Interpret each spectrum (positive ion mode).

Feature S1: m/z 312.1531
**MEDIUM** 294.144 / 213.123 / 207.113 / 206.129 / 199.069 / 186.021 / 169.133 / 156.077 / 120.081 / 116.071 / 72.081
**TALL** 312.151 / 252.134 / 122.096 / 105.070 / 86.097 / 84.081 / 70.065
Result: C12H23N3NaO5+; most likely C12H23N3O5 as [M+Na]+. No structure assigned. Class: Carboxylic acids and derivatives. This ion alone may not settle the call. Retention time: 46 s.

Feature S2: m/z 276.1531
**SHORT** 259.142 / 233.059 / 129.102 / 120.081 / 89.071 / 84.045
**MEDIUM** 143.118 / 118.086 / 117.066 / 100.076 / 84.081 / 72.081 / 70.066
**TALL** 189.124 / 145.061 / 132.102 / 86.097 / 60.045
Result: Fragments: 189.124 C8H17N2O3+, 145.061 C5H9N2O3+, 132.102 C6H14NO2+, 117.066 C4H9N2O2+, 86.097 C5H12N+, 60.045 C2H6NO+. C11H22N3O5+; most likely C11H21N3O5 as [M+H]+. No structure assigned. Class: Carboxylic acids and derivatives. Retention time: 46 s.
Possible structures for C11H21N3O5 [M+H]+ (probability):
- Ser-Gly-Leu, CC(C)CC(NC(=O)CNC(=O)C(N)CO)C(=O)O (45%)
- Ser-Gly-Ile, CCC(C)C(NC(=O)CNC(=O)C(N)CO)C(=O)O (5%)
- none of these (50%)

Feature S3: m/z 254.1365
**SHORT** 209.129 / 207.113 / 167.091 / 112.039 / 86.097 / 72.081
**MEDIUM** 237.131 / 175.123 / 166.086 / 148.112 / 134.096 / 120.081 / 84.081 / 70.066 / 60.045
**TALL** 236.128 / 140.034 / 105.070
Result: Main product ions: 236.128 C13H18NO3+, 105.070 C8H9+. C13H20NO4+; most likely C13H19NO4 as [M+H]+. No structure assigned. Retention time: 49 s.

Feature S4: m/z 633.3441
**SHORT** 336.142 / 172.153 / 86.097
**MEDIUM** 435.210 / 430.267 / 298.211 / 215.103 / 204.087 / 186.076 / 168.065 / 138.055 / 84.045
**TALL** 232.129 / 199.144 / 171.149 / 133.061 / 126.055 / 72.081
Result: Main product ions: 232.129 C9H18N3O4+, 199.144 C10H19N2O2+, 72.081 C4H10N+. C27H49N6O11+; most likely C27H48N6O11 as [M+H]+. No structure assigned. Class: Saccharolipids. Retention time: 49 s.
Possible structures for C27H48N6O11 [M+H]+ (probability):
- CC(=O)NC1C(NC(=O)CC(NC(=O)C(NC(=O)C(NC(=O)C(N)C(C)C)C(C)C)C(C)C)C(=O)O)OC(CO)C(O)C1O (in silico) (19%)
- none of these (81%)

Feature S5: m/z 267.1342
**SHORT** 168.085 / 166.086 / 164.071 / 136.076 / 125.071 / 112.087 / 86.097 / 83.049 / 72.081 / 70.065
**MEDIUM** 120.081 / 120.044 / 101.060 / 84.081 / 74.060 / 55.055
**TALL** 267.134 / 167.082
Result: Peaks explained: 167.082 C8H11N2O2+, 101.060 C5H9O2+. C13H19N2O4+; most likely C13H18N2O4 as [M+H]+. No structure assigned. Retention time: 56 s.

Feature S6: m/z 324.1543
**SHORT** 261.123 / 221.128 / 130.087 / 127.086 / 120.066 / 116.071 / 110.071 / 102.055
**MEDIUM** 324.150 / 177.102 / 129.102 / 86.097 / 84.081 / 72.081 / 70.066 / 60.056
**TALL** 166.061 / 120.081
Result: Assigned ions: 166.061 C7H8N3O2+, 120.081 C8H10N+, 84.081 C5H10N+. C15H22N3O5+; most likely C15H21N3O5 as [M+H]+. No structure assigned. Retention time: 57 s.
Possible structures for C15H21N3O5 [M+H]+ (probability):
- Gly-Phe-Thr, CC(O)C(NC(=O)C(Cc1ccccc1)NC(=O)CN)C(=O)O (10%)
- none of these (90%)

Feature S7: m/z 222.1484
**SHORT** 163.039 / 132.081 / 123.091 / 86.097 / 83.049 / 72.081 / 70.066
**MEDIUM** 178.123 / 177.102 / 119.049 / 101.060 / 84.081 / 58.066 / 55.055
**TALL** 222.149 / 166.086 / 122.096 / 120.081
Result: Main product ions: 166.086 C9H12NO2+, 122.096 C8H12N+, 120.081 C8H10N+. Composition C13H20NO2+; not identified further. Retention time: 61 s.

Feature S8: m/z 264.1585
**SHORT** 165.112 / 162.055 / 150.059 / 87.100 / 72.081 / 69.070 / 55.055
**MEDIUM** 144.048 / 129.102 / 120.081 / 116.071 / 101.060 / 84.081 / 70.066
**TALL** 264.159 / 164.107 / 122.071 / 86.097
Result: Assigned ions: 164.107 C10H14NO+, 86.097 C5H12N+, 84.081 C5H10N+, 70.066 C4H8N+. Composition C15H22NO3+; not identified further. Retention time: 61 s.

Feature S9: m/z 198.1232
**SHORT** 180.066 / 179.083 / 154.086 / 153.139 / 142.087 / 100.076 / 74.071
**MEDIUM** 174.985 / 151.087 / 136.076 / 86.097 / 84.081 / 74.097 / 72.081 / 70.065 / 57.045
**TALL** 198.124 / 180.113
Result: Main product ions: 180.113 C9H14N3O+, 136.076 C8H10NO+, 86.097 C5H12N+, 84.081 C5H10N+, 74.097 C4H12N+, 72.081 C4H10N+. Composition C9H16N3O2+; not identified further. Retention time: 63 s.

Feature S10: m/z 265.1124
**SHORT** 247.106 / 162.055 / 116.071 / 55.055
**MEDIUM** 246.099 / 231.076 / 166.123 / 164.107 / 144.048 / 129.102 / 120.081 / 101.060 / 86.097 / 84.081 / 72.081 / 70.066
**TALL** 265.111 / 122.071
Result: Fragment formulas: 144.048 C6H10NOS+, 122.071 C6H8N3+. Composition C12H17N4OS+; not identified further. Class: Diazines. Retention time: 69 s.

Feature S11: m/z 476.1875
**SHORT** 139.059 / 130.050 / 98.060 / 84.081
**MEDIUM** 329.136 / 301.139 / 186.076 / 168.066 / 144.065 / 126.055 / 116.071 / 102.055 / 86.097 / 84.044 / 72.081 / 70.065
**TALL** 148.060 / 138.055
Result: Fragment formulas: 301.139 C13H21N2O6+, 168.066 C8H10NO3+, 148.060 C5H10NO4+, 138.055 C7H8NO2+. Tentative: (anNAM)-Ae (C19H29N3O11, [M+H]+), CC(=O)NC1C2OCC(O2)C(O)C1OC(C)C(=O)NC(C)C(=O)NC(CCC(=O)O)C(=O)O, or a close isomer. Belongs to Carboxylic acids and derivatives. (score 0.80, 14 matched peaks). Retention time: 69 s.

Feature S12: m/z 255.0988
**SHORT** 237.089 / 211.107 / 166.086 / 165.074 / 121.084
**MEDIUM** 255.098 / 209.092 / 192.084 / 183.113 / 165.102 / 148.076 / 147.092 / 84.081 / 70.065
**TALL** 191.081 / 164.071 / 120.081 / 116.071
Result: Peaks explained: 191.081 C10H11N2O2+, 164.071 C9H10NO2+, 120.081 C8H10N+, 116.071 C5H10NO2+. Composition C11H15N2O5+; not identified further. Class: Carboxylic acids and derivatives. Retention time: 71 s.

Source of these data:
Organism: Mus musculus
Instrument: Q Exactive
Preparation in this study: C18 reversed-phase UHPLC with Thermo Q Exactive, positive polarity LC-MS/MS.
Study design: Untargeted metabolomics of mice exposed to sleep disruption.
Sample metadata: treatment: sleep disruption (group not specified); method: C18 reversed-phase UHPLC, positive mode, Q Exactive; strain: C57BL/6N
Title: ONR MouseStudy
